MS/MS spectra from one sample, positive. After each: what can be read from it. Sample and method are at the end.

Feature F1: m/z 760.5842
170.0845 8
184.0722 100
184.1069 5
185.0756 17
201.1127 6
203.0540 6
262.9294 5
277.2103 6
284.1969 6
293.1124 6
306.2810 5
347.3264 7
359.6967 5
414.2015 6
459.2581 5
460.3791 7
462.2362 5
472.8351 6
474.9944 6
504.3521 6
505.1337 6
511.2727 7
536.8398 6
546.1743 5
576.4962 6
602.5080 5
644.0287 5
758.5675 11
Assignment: Fragments are those of a phosphatidylcholine. Mass fits PC 34:1, C42H82NO8P, as [M+H]+. Retention time: 6.4 min.

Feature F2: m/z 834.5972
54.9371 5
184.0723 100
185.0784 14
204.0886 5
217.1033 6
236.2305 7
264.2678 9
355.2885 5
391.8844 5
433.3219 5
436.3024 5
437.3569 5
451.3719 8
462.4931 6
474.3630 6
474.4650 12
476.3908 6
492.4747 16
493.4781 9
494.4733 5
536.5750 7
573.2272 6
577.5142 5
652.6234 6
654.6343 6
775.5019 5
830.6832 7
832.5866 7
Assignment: Assigned ions: 536.5750 C36H74NO+, 493.4781 C36H61+, 492.4747 C32H62NO2+, 474.4650 C32H60NO+, 264.2678 C18H34N+, 184.0723 C5H15NO4P+. phosphatidylcholine; PC 40:6; C48H84NO8P; [M+H]+. Retention time: 8.8 min.

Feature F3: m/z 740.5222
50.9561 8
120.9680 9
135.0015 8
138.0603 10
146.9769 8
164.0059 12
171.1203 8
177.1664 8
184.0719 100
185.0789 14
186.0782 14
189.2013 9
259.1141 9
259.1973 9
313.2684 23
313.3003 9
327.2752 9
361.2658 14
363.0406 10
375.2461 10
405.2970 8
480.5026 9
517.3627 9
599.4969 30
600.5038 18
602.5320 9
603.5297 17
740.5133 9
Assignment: Composition C41H75NO8P+; not identified further. Class: Glycerophospholipids. Retention time: 9.2 min.

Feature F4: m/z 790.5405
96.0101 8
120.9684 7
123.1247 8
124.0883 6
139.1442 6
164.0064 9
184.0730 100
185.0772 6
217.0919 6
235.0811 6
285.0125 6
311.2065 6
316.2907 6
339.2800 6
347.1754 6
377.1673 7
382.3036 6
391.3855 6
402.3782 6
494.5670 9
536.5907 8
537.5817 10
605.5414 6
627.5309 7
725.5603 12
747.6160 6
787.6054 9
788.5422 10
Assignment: Ion formula probably C45H77NO8P+. Class: Glycerophospholipids. Retention time: 9.9 min.

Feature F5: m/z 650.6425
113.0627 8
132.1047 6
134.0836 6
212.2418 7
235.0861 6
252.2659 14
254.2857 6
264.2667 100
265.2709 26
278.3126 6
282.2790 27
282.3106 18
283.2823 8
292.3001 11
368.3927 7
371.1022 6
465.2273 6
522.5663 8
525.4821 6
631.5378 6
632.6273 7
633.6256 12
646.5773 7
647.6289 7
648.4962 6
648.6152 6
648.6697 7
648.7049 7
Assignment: Peaks explained: 292.3001 C20H38N+, 282.2790 C18H36NO+, 264.2667 C18H34N+. Head-group and chain ions give ceramide: Cer 18:1;O2/24:0, C42H83NO3, [M+H]+. Double-bond positions are not determined. Retention time: 10.7 min.

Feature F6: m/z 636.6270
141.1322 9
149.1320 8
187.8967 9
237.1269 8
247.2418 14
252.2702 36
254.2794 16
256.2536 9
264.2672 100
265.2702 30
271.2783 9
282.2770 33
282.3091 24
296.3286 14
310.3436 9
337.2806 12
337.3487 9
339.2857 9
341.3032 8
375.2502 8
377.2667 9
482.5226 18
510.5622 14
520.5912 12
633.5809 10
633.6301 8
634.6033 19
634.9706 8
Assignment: Cer 18:1;O2/23:0, C41H81NO3, [M+H]+; ceramide by its class-specific fragments. Double-bond positions are not determined. Retention time: 11.5 min.

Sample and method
Species named by the depositors: Pseudomonas aeruginosa group
MS platform: maXis
Study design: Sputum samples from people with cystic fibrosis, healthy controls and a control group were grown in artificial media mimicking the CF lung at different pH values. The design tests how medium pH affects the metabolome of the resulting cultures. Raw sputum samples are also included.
Material: sputum culture in artificial CF medium
Setting: pH 8
Health: cystic fibrosis
Title: WinCF pH Experiments
Accession: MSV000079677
